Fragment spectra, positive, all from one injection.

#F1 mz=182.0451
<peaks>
66.0337(14) "C4H4N+"
68.0129(18) "C3H2NO+"
68.0493(40) "C4H6N+"
70.0286(90) "C3H4NO+"
70.0650(15)
80.0493(71) "C5H6N+"
96.0443(13) "C5H6NO+ (C3H2O3 lost)"
108.0443(100) "C6H6NO+ (C2H2O3 lost)"
122.0599(13)
126.0550(16) "C6H8NO2+ (C2O2 lost)"
136.0394(56) "C7H6NO2+ (CH2O2 lost)"
136.0758(28)
154.0499(71) "C7H8NO3+ (CO lost)"
182.0451(17) "C8H8NO4+ precursor"
</peaks>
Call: The ion is C8H8NO4+. Estimated probability 1.00. Retention time: 1.6 min.

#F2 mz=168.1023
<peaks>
54.0337(17) "C3H4N+"
67.0540(10) "C5H7+"
79.0540(10) "C6H7+ (C3H7NO2 lost)"
80.0492(5) "C5H6N+ (C4H8O2 lost)"
81.0445(8)
81.0696(7) "C6H9+ (C3H5NO2 lost)"
84.0441(18) "C4H6NO+ (C5H8O lost)"
94.0649(71) "C6H8N+ (C3H6O2 lost)"
122.0599(30) "C7H8NO+ (C2H6O lost)"
122.0963(40) "C8H12N+ (CH2O2 lost)"
140.0343(8)
140.0707(13) "C7H10NO2+ (C2H4 lost)"
150.0914(100) "C9H12NO+ (H2O lost)"
168.1021(11) "C9H14NO2+ precursor"
</peaks>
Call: C9H14NO2+; most likely C9H13NO2 as [M+H]+. No structure assigned. Estimated probability 1.00. Retention time: 1.6 min.
Candidates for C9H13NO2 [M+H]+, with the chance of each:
pyrithyldione, CCC1(CC)C(=O)C=CN=C1O 0.24
1-ethyl-3-(hydroxymethyl)-6-methylpyridin-2-one, CCn1c(C)ccc(CO)c1=O 0.06
3-(dimethylamino)-5-ethenyl-5-hydroxycyclopent-2-en-1-one, C=CC1(O)CC(N(C)C)=CC1=O 0.05
CC1=CC(C2CCCN2)OC1=O 0.03
other 0.62

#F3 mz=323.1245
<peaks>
84.0442(12) "C4H6NO+"
110.0712(10)
130.0493(8) "C5H8NO3+"
132.0806(11) "C9H10N+"
134.0600(8) "C8H8NO+"
148.0757(20) "C9H10NO+"
166.0499(4)
176.0708(100) "C10H10NO2+"
194.0449(30) "C9H8NO4+"
194.0810(21) "C10H12NO3+"
259.1078(17) "C14H15N2O3+ (CH2O2 + H2O lost)"
277.1192(28) "C14H17N2O4+ (CH2O2 lost)"
305.1146(34)
323.1247(20) "C15H19N2O6+ precursor"
</peaks>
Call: The ion is C15H19N2O6+. Likely class: Carboxylic acids and derivatives. Estimated probability 0.98. Retention time: 1.6 min.

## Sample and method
Source: Amycolatopsis japonicum
Acquired on: Orbitrap ID-X
Preparation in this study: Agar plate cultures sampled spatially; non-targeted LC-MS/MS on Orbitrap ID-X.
Genotype: EDDS gene deletion mutant
Setting: agar plate
Dataset: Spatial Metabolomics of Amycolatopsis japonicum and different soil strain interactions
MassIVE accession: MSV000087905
